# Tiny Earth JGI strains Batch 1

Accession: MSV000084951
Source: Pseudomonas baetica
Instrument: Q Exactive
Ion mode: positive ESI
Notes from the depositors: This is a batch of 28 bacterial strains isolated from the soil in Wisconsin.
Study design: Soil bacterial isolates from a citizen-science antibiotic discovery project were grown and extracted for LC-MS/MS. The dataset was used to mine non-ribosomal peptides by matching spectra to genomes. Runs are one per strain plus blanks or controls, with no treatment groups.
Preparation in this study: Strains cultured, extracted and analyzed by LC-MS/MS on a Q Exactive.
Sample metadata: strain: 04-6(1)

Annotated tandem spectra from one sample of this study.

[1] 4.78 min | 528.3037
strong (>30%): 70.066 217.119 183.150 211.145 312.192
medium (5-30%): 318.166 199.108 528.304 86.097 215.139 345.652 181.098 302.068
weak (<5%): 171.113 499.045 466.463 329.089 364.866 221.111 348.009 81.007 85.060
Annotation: Ion C24H42N5O8+, likely [M+H]+ of C24H41N5O8; structure open. Confidence 0.96.
Chance of each structure for C24H41N5O8 [M+H]+: CCC(C)C(NC(=O)C1CCCN1)C(=O)NC(C(=O)N1CCCC1C(=O)NC(C(=O)O)C(C)O)C(C)O (in silico): 7%; CC(C)CC(NC(=O)C1CCCN1)C(=O)NC(C(=O)N1CCCC1C(=O)NC(C(=O)O)C(C)O)C(C)O (in silico): 3%; not listed: 90%
Assigned peaks: m/z 528.304 C24H42N5O8+ precursor; m/z 312.192 C15H26N3O4+; m/z 217.119 C9H17N2O4+; m/z 215.139 C10H19N2O3+; m/z 211.145 C11H19N2O2+; m/z 199.108 C9H15N2O3+; m/z 183.150 C10H19N2O+; m/z 181.098 C9H13N2O2+; m/z 171.113 C8H15N2O2+; m/z 86.097 C5H12N+; m/z 70.066 C4H8N+

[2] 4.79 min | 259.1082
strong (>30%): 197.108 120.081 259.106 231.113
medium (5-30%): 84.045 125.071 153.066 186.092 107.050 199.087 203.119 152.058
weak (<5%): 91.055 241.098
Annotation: Ion C14H15N2O3+, likely [M+H]+ of C14H14N2O3; structure open. Confidence 0.71.
Chance of each structure for C14H14N2O3 [M+H]+: O=C1NC(Cc2ccc(O)cc2)C(=O)N2CCC=C12: 49%; not listed: 51%
Assigned peaks: m/z 259.106 C14H15N2O3+ precursor; m/z 231.113 C13H15N2O2+ (CO lost); m/z 203.119 C12H15N2O+ (C2O2 lost); m/z 199.087 C12H11N2O+ (C2H4O2 lost); m/z 197.108 C13H13N2+ (CH2O3 lost); m/z 186.092 C12H12NO+ (C2H3NO2 lost); m/z 153.066 C7H9N2O2+; m/z 125.071 C6H9N2O+; m/z 120.081 C8H10N+; m/z 107.050 C7H7O+; m/z 84.045 C4H6NO+

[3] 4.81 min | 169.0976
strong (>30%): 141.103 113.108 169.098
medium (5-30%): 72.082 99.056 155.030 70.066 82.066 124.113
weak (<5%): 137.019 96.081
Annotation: Ion formula C8H13N2O2+; adduct and structure open. Confidence 1.00.
Chance of each structure for C8H12N2O2 [M+H]+: Cyclo-(dehydroAla-l-Val), C=C1NC(=O)C(C(C)C)NC1=O: 35%; 3-(2-methylpropylidene)piperazine-2,5-dione, CC(C)C=C1NC(=O)CNC1=O: 5%; Cyclo(-Ala-Pro), CC1N=C(O)C2CCCN2C1=O: 3%; not listed: 57%
Assigned peaks: m/z 169.098 C8H13N2O2+ precursor; m/z 141.103 C7H13N2O+ (CO lost); m/z 113.108 C6H13N2+ (C2O2 lost); m/z 99.056 C4H7N2O+ (C4H6O lost); m/z 96.081 C6H10N+ (C2H3NO2 lost); m/z 82.066 C5H8N+ (C3H5NO2 lost); m/z 72.082 C4H10N+ (C4H3NO2 lost); m/z 70.066 C4H8N+ (C4H5NO2 lost)
